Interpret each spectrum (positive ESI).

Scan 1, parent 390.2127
strong (>30%): 111.044 [C6H7O2+] 187.097 [C9H15O4+] 373.186 [C18H29O8+ (NH3 lost)]
medium (5-30%): 83.049 [C5H7O+] 101.060 [C5H9O2+] 129.055 [C6H9O3+] 169.086 [C9H13O3+] 227.128 [C12H19O4+] 245.139 [C12H21O5+]
weak (<5%): 85.029 95.086 123.080 147.065 [C6H11O4+] 327.232
Identity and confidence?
Ion formula C18H32NO8+; adduct and structure open. Class: Carboxylic acids and derivatives. Observed at 9.1 min.

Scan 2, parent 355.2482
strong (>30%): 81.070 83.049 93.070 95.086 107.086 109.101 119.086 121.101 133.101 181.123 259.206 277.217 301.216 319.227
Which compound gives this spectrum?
Unassigned. Observed at 9.1 min.

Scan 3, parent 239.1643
strong (>30%): 137.096 [C9H13O+] 193.122 [C12H17O2+ (C2H6O lost)] 221.154 [C14H21O2+ (H2O lost)] 239.164 [C14H23O3+ precursor]
medium (5-30%): 85.065 [C5H9O+] 95.086 [C7H11+] 107.086 [C8H11+] 109.065 [C7H9O+] 109.101 [C8H13+] 119.086 [C9H11+] 121.101 [C9H13+] 133.101 [C10H13+] 151.076 [C9H11O2+ (C5H12O lost)] 179.107 [C11H15O2+ (C3H8O lost)]
What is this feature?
Likely formula C14H22O3 ([M+H]+, ion C14H23O3+). Observed at 9.2 min.

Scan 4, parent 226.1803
strong (>30%): 91.054 [C7H7+] 163.148 [C12H19+ (CH5NO2 lost)] 180.175 [C12H22N+ (CH2O2 lost)] 226.180 [C13H24NO2+ precursor]
medium (5-30%): 75.027 81.070 [C6H9+] 83.086 [C6H11+] 93.070 [C7H9+] 95.086 [C7H11+] 97.101 [C7H13+] 107.086 [C8H11+] 121.101 [C9H13+] 181.159 [C12H21O+ (CH3NO lost)] 208.170 [C13H22NO+ (H2O lost)]
Annotation?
Ion formula C13H24NO2+; adduct and structure open. Observed at 9.2 min.

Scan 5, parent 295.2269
strong (>30%): 81.070 [C6H9+] 93.070 [C7H9+] 95.086 [C7H11+] 105.070 [C8H9+] 107.086 [C8H11+] 109.065 [C7H9O+] 109.101 [C8H13+] 121.101 [C9H13+] 131.086 [C10H11+] 149.096 [C10H13O+] 172.142 277.179 277.216 [C18H29O2+ (H2O lost)] 295.226 [C18H31O3+ precursor]
Annotation?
Ion formula C18H31O3+; adduct and structure open. Observed at 9.2 min.

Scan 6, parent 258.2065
strong (>30%): 226.180 [C13H24NO2+ (CH4O lost)]
medium (5-30%): 81.070 [C6H9+] 83.086 [C6H11+] 95.086 [C7H11+] 107.086 [C8H11+] 121.101 [C9H13+] 163.148 [C12H19+ (C2H9NO3 lost)] 173.133 [C13H17+ (CH11NO3 lost)] 180.175 [C12H22N+ (C2H6O3 lost)] 181.159 [C12H21O+ (C2H7NO2 lost)] 208.170 [C13H22NO+ (CH6O2 lost)]
weak (<5%): 97.101 [C7H13+] 198.185 223.170
What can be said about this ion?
Ion formula C14H28NO3+; adduct and structure open. Class: Fatty Acyls. Observed at 9.2 min.

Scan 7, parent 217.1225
strong (>30%): 199.112 [C14H15O+ (H2O lost)] 217.123 [C14H17O2+ precursor]
medium (5-30%): 143.086 [C11H11+ (C3H6O2 lost)] 157.101 [C12H13+ (C2H4O2 lost)] 159.081 [C11H11O+ (C3H6O lost)] 171.117 [C13H15+ (CH2O2 lost)] 175.112 [C12H15O+ (C2H2O lost)]
weak (<5%): 77.006 83.086 [C6H11+] 91.021 97.101 [C7H13+] 147.081 [C10H11O+ (C4H6O lost)] 185.096 [C13H13O+ (CH4O lost)] 189.091 [C12H13O2+ (C2H4 lost)]
What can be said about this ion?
Ion formula C14H17O2+; adduct and structure open. Observed at 9.2 min.

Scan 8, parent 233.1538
strong (>30%): 106.078 [C8H10+•] 131.086 [C10H11+] 145.101 [C11H13+ (C4H8O2 lost)] 159.081 [C11H11O+ (C4H10O lost)] 159.117 [C12H15+ (C3H6O2 lost)] 173.096 [C12H13O+ (C3H8O lost)] 173.133 [C13H17+ (C2H4O2 lost)] 177.091 [C11H13O2+ (C4H8 lost)] 187.148 [C14H19+ (CH2O2 lost)] 215.107 215.143 [C15H19O+ (H2O lost)] 233.154 [C15H21O2+ precursor]
medium (5-30%): 157.101 [C12H13+ (C3H8O2 lost)] 187.112 [C13H15O+ (C2H6O lost)]
Identity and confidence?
Ion formula C15H21O2+; adduct and structure open. Observed at 9.2 min.

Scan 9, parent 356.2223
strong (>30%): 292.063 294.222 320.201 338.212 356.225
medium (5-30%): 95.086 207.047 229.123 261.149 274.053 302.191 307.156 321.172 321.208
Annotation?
No confident match or formula. Observed at 9.2 min.

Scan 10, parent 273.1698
strong (>30%): 111.044 [C6H7O2+] 153.128 [C10H17O+] 163.112 [C11H15O+] 181.122 [C11H17O2+ (C3H8O3 lost)] 191.107 [C12H15O2+ (C2H10O3 lost)] 209.117 [C12H17O3+ (C2H8O2 lost)] 227.128 [C12H19O4+ (C2H6O lost)]
medium (5-30%): 109.101 [C8H13+] 111.080 [C7H11O+] 121.101 [C9H13+] 135.117 [C10H15+] 145.101 [C11H13+] 173.096 [C12H13O+] 241.144 [C13H21O4+ (CH4O lost)]
Which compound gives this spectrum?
Likely formula C14H24O5 ([M+H]+, ion C14H25O5+). Observed at 9.3 min.

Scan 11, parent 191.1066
strong (>30%): 145.101 [C11H13+ (CH2O2 lost)] 163.112 [C11H15O+ (CO lost)] 173.096 [C12H13O+ (H2O lost)] 191.107 [C12H15O2+ precursor]
medium (5-30%): 91.054 [C7H7+] 93.070 [C7H9+ (C5H6O2 lost)] 105.070 [C8H9+ (C4H6O2 lost)] 107.086 [C8H11+ (C4H4O2 lost)] 119.086 [C9H11+ (C3H4O2 lost)] 121.101 [C9H13+ (C3H2O2 lost)] 131.086 [C10H11+ (C2H4O2 lost)] 133.101 [C10H13+ (C2H2O2 lost)] 135.117 [C10H15+ (C2O2 lost)] 149.096 [C10H13O+ (C2H2O lost)]
What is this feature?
Ion formula C12H15O2+; adduct and structure open. Possibly an in-source product of scan 10. Observed at 9.3 min.

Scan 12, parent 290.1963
strong (>30%): 181.122 [C11H17O2+] 191.107 [C12H15O2+ (C2H13NO3 lost)] 209.117 [C12H17O3+ (C2H11NO2 lost)] 227.128 [C12H19O4+ (C2H9NO lost)] 241.144
medium (5-30%): 109.101 [C8H13+] 111.044 [C6H7O2+] 135.117 [C10H15+] 145.101 [C11H13+] 153.128 [C10H17O+] 163.112 [C11H15O+] 173.096 [C12H13O+]
weak (<5%): 111.081 [C7H11O+] 147.117 [C11H15+]
What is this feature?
Level 3: related to the [M+NH4]+ ion of 4-Oxododecanedioic acid, O=C(O)CCCCCCCC(=O)CCC(=O)O, with +C2H4 (+28.0313 Da). (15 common, 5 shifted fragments) Ion C14H28NO5+, neutral C14H24O5. The formula is firmer than the structure. Observed at 9.3 min.

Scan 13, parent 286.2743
strong (>30%): 268.264 [C17H34NO+ (H2O lost)] 286.275 [C17H36NO2+ precursor]
medium (5-30%): 86.060 [C4H8NO+] 100.076 [C5H10NO+] 142.123 [C8H16NO+]
weak (<5%): 81.070 85.065 104.071 174.149 219.139 223.170 237.150 251.164 269.176
Annotation?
Likely formula C17H35NO2 ([M+H]+, ion C17H36NO2+). Observed at 9.3 min.

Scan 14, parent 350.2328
strong (>30%): 109.101 [C8H13+] 121.101 [C9H13+] 163.112 [C11H15O+] 207.102 [C12H15O3+] 225.112 [C12H17O4+] 315.195 [C20H27O3+ (H2O + NH3 lost)] 333.207 [C20H29O4+ (NH3 lost)]
medium (5-30%): 95.086 [C7H11+] 133.101 [C10H13+] 161.096 [C11H13O+] 181.122 [C11H17O2+] 287.201 [C19H27O2+ (CH5NO2 lost)] 297.185 [C20H25O2+ (2 H2O + NH3 lost)] 350.236 [C20H32NO4+ precursor]
Best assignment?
Likely formula C20H28O4 ([M+NH4]+, ion C20H32NO4+). Observed at 9.4 min.

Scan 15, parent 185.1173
strong (>30%): 83.086 [C6H11+] 97.101 [C7H13+ (C3H4O3 lost)] 107.086 [C8H11+ (C2H6O3 lost)] 125.096 [C8H13O+ (C2H4O2 lost)]
medium (5-30%): 79.054 [C6H7+] 81.070 [C6H9+] 93.070 [C7H9+ (C3H8O3 lost)] 117.980 135.080 [C9H11O+ (CH6O2 lost)]
weak (<5%): 83.049 84.960 111.080 114.956 116.972
Which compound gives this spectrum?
Ion formula C10H17O3+; adduct and structure open. Observed at 9.4 min.

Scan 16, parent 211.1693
strong (>30%): 81.070 [C6H9+] 93.070 [C7H9+] 95.086 [C7H11+] 105.070 [C8H9+] 107.086 [C8H11+] 109.101 [C8H13+] 119.086 133.101 [C10H13+ (C3H10O2 lost)] 135.117 [C10H15+ (C3H8O2 lost)] 175.148 [C13H19+ (2 H2O lost)] 193.159 [C13H21O+ (H2O lost)] 211.169 [C13H23O2+ precursor]
medium (5-30%): 83.086 [C6H11+] 91.054 [C7H7+]
Annotation?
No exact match. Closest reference: 3-hydroxylauric acid, CCCCCCCCCC(O)CC(=O)O ([M+H-H2O]+ 199.1693), shifted by +12.0000 (+C). 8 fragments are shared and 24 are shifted. That gives C13H23O2+. The scaffold is a hypothesis. Observed at 9.4 min.

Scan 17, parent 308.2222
strong (>30%): 85.065 [C5H9O+] 119.086 [C9H11+] 133.101 [C10H13+] 173.133 [C13H17+] 213.164 [C16H21+ (C2H9NO3 lost)] 215.143 [C15H19O+ (C3H11NO2 lost)] 231.175 [C16H23O+ (C2H7NO2 lost)] 233.154 [C15H21O2+ (C3H9NO lost)] 273.185 [C18H25O2+ (H2O + NH3 lost)] 291.196 [C18H27O3+ (NH3 lost)]
medium (5-30%): 157.101 [C12H13+] 171.117 191.143 [C13H19O+] 255.175 [C18H23O+ (2 H2O + NH3 lost)]
What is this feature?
Ion formula C18H30NO3+; adduct and structure open. Observed at 9.4 min.

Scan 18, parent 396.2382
strong (>30%): 301.180 [C19H25O3+ (C2H9NO3 lost)] 347.186 [C20H27O5+ (CH7NO lost)] 361.201 [C21H29O5+ (H2O + NH3 lost)] 379.212 [C21H31O6+ (NH3 lost)]
medium (5-30%): 93.070 [C7H9+] 107.086 [C8H11+] 133.101 [C10H13+] 209.154 [C13H21O2+] 273.185 [C18H25O2+] 283.170 [C19H23O2+] 291.195 [C18H27O3+] 315.196 [C20H27O3+ (CH7NO3 lost)] 319.191 [C19H27O4+ (C2H7NO2 lost)] 329.175 [C20H25O4+ (CH9NO2 lost)]
Which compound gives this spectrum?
Likely formula C21H30O6 ([M+NH4]+, ion C21H34NO6+). Observed at 9.4 min.

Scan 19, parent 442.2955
strong (>30%): 93.070 [C7H9+] 105.070 [C8H9+] 107.086 [C8H11+] 119.086 [C9H11+] 133.101 [C10H13+] 145.101 [C11H13+] 157.101 [C12H13+] 159.117 [C12H15+] 171.117 [C13H15+] 173.133 [C13H17+] 185.133 [C14H17+] 187.148 [C14H19+]
medium (5-30%): 143.086 [C11H11+] 209.133 [C16H17+]
Best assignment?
Ion formula C27H40NO4+; adduct and structure open. Observed at 9.5 min.

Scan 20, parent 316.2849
strong (>30%): 81.070 [C6H9+] 83.086 [C6H11+] 95.086 [C7H11+] 97.101 [C7H13+] 109.101 [C8H13+] 121.101 [C9H13+] 123.117 [C9H15+] 133.101 [C10H13+] 147.117 [C11H15+] 161.133 [C12H17+] 245.227 [C18H29+ (H9NO3 lost)] 263.237 [C18H31O+ (2 H2O + NH3 lost)] 280.264 [C18H34NO+ (2 H2O lost)] 298.275
Best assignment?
Ion formula C18H38NO3+; adduct and structure open. Observed at 9.5 min.

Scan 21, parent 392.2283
strong (>30%): 111.044 [C6H7O2+] 143.070 [C7H11O3+] 161.081 [C7H13O4+] 215.128 [C11H19O4+]
medium (5-30%): 83.049 [C5H7O+] 97.065 [C6H9O+] 115.076 [C6H11O2+] 129.055 [C6H9O3+] 149.024 [C8H5O3+] 150.027 183.102 [C10H15O3+] 357.206 361.187 [C17H29O8+ (CH5N lost)] 375.175
Which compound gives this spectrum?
Likely formula C18H30O8 ([M+NH4]+, ion C18H34NO8+). Observed at 9.6 min.

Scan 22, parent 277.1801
strong (>30%): 81.070 [C6H9+] 95.086 [C7H11+] 107.086 [C8H11+] 119.086 [C9H11+] 121.101 [C9H13+] 133.101 [C10H13+] 157.101 [C12H13+] 171.117 [C13H15+] 173.132 [C13H17+] 203.107 [C13H15O2+ (C4H10O lost)] 217.122 [C14H17O2+ (C3H8O lost)] 245.117 259.170 [C17H23O2+ (H2O lost)] 277.180 [C17H25O3+ precursor]
What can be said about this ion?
Ion formula C17H25O3+; adduct and structure open. Observed at 9.6 min.

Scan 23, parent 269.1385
strong (>30%): 81.070 [C6H9+] 95.086 [C7H11+] 107.086 [C8H11+] 121.101 [C9H13+] 135.081 [C9H11O+] 149.096 [C10H13O+] 163.075 [C10H11O2+] 177.091 [C11H13O2+ (C3H8O3 lost)] 195.101 [C11H15O3+ (C3H6O2 lost)] 209.117 [C12H17O3+ (C2H4O2 lost)] 251.144 251.201
medium (5-30%): 111.044 [C6H7O2+] 181.122 [C11H17O2+ (C3H4O3 lost)]
Which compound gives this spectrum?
Ion formula C14H21O5+; adduct and structure open. Observed at 9.6 min.

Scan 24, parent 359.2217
strong (>30%): 81.070 [C6H9+] 93.070 [C7H9+] 95.086 [C7H11+] 105.070 [C8H9+] 107.086 [C8H11+] 109.101 [C8H13+] 119.086 [C9H11+] 133.101 [C10H13+] 145.101 [C11H13+] 157.101 [C12H13+] 243.138 [C16H19O2+] 299.164 [C19H23O3+ (C3H8O lost)] 341.210 359.222 [C22H31O4+ precursor]
Annotation?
Ion formula C22H31O4+; adduct and structure open. Observed at 9.6 min.

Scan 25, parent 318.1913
strong (>30%): 113.060 [C6H9O2+] 149.096 [C10H13O+] 177.091 209.117 [C12H17O3+] 237.112 [C13H17O4+ (C2H11NO2 lost)] 269.139 [C14H21O5+ (CH7NO lost)]
medium (5-30%): 81.070 [C6H9+] 95.086 [C7H11+] 106.086 121.101 [C9H13+] 181.122 [C11H17O2+] 191.107 [C12H15O2+] 241.143 [C13H21O4+ (C2H7NO2 lost)] 301.181
Best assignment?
Likely formula C15H24O6 ([M+NH4]+, ion C15H28NO6+). Observed at 9.6 min.

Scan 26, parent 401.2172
strong (>30%): 101.060 [C5H9O2+] 111.044 [C6H7O2+] 129.055 [C6H9O3+] 147.065 [C6H11O4+] 183.102 [C10H15O3+] 201.112 [C10H17O4+]
medium (5-30%): 83.049 [C5H7O+] 255.159 [C14H23O4+]
weak (<5%): 81.070 107.086 119.086 133.101 311.149 329.160
Annotation?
Ion formula C20H33O8+; adduct and structure open. Class: Carboxylic acids and derivatives. Observed at 9.6 min.

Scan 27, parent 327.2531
strong (>30%): 81.070 [C6H9+] 85.101 [C6H13+] 93.070 [C7H9+] 95.086 [C7H11+] 98.984 107.086 [C8H11+] 109.101 [C8H13+] 119.086 [C9H11+] 121.101 [C9H13+] 139.112 [C9H15O+] 149.096 [C10H13O+] 277.216 [C18H29O2+ (CH6O2 lost)] 295.226 [C18H31O3+ (CH4O lost)] 309.243 [C19H33O3+ (H2O lost)]
What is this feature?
Likely formula C19H34O4 ([M+H]+, ion C19H35O4+). Class: Fatty Acyls. Observed at 9.7 min.

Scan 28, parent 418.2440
strong (>30%): 111.044 [C6H7O2+] 129.055 [C6H9O3+] 201.112 [C10H17O4+] 401.218 [C20H33O8+ (NH3 lost)]
medium (5-30%): 83.049 [C5H7O+] 101.060 [C5H9O2+] 107.086 [C8H11+] 147.065 [C6H11O4+] 183.102 [C10H15O3+] 255.160 [C14H23O4+] 329.160 [C16H25O7+ (C4H11NO lost)] 383.224
weak (<5%): 95.086 [C7H11+] 121.101 [C9H13+]
What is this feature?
Ion formula C20H36NO8+; adduct and structure open. Observed at 9.7 min.

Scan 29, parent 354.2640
strong (>30%): 177.164 [C13H21+] 301.216 [C20H29O2+ (2 H2O + NH3 lost)] 319.226 [C20H31O3+ (H2O + NH3 lost)] 337.237 [C20H33O4+ (NH3 lost)]
medium (5-30%): 83.049 [C5H7O+] 95.086 [C7H11+] 107.086 [C8H11+] 109.101 [C8H13+] 119.086 [C9H11+] 121.101 [C9H13+] 219.175 [C15H23O+] 237.185 [C15H25O2+] 259.206 [C18H27O+ (C2H9NO3 lost)] 277.216 [C18H29O2+ (C2H7NO2 lost)]
Best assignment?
Likely formula C20H32O4 ([M+NH4]+, ion C20H36NO4+). Observed at 9.7 min.

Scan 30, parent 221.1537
strong (>30%): 221.154 [C14H21O2+ precursor]
medium (5-30%): 105.070 [C8H9+] 107.086 [C8H11+] 119.086 [C9H11+] 121.101 [C9H13+] 133.101 [C10H13+ (C4H8O2 lost)] 147.117 [C11H15+ (C3H6O2 lost)] 161.096 [C11H13O+ (C3H8O lost)] 161.133 [C12H17+ (C2H4O2 lost)] 175.148 [C13H19+ (CH2O2 lost)] 185.133 [C14H17+ (2 H2O lost)] 203.143 [C14H19O+ (H2O lost)]
weak (<5%): 145.101 [C11H13+ (C3H8O2 lost)] 151.075 [C9H11O2+ (C5H10 lost)]
Identity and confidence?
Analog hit: Walleminone | C=C1CC(O)C(O)C(C)C(=O)CC2C1CC2(C)C | [M+H-H2O]+ | delta -14.0157 | -CH2. 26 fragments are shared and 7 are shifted. Ion formula C14H21O2+. The scaffold is a hypothesis. Observed at 9.7 min.

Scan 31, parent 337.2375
strong (>30%): 81.070 [C6H9+] 93.070 [C7H9+] 95.086 [C7H11+] 99.044 [C5H7O2+] 99.081 [C6H11O+] 107.086 [C8H11+] 109.101 [C8H13+] 121.101 [C9H13+] 133.101 [C10H13+] 151.112 [C10H15O+] 153.091 [C9H13O2+] 173.133 [C13H17+] 301.217 [C20H29O2+ (2 H2O lost)] 319.228 [C20H31O3+ (H2O lost)]
Which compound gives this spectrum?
Ion formula C20H33O4+; adduct and structure open. Co-elutes with scan 29, which gives this ion as a fragment: possibly formed in the source. Observed at 9.7 min.

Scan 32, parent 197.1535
strong (>30%): 197.154 [C12H21O2+ precursor]
medium (5-30%): 95.086 [C7H11+] 123.080 [C8H11O+ (C4H10O lost)] 127.075 [C7H11O2+ (C5H10 lost)] 151.148 [C11H19+ (CH2O2 lost)]
weak (<5%): 81.070 [C6H9+] 83.049 [C5H7O+] 83.086 [C6H11+] 97.101 [C7H13+] 109.065 [C7H9O+ (C5H12O lost)] 109.101 [C8H13+ (C4H8O2 lost)] 126.068 141.091 [C8H13O2+ (C4H8 lost)] 165.070
Which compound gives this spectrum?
Likely formula C12H20O2 ([M+H]+, ion C12H21O2+). Observed at 9.7 min.
Possible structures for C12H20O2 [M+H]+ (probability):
  3,4,5-Trimethyl-5-pentyl-5H-furan-2-one, CCCCCC1(C)OC(=O)C(C)=C1C 0.09
  2-hexyl-2,5-dimethylfuran-3-one, CCCCCCC1(C)OC(C)=CC1=O 0.04
  4-hexyl-5,5-dimethylfuran-2-one, CCCCCCC1=CC(=O)OC1(C)C 0.03
  not listed 0.84

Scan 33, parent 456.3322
strong (>30%): 125.060 [C7H9O2+] 128.143 [C8H18N+] 142.086 [C7H12NO2+] 279.232 [C18H31O2+]
medium (5-30%): 81.070 [C6H9+] 89.060 95.086 [C7H11+] 109.101 [C8H13+] 160.097 [C7H14NO3+] 252.196 [C15H26NO2+] 270.207 [C15H28NO3+] 297.242 [C18H33O3+] 438.322 [C25H44NO5+ (H2O lost)] 456.327 [C25H46NO6+ precursor]
What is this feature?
Likely formula C25H45NO6 ([M+H]+, ion C25H46NO6+). Observed at 9.7 min.

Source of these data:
Source given for the study: environmental samples
Mass spectrometer: Q Exactive
Study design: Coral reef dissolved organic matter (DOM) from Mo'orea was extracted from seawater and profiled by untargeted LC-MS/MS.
Method: Q Exactive LC-MS/MS, PPL extract
Material: seawater DOM (PPL extract)
Setting: coral reef, Mo'orea
Dataset: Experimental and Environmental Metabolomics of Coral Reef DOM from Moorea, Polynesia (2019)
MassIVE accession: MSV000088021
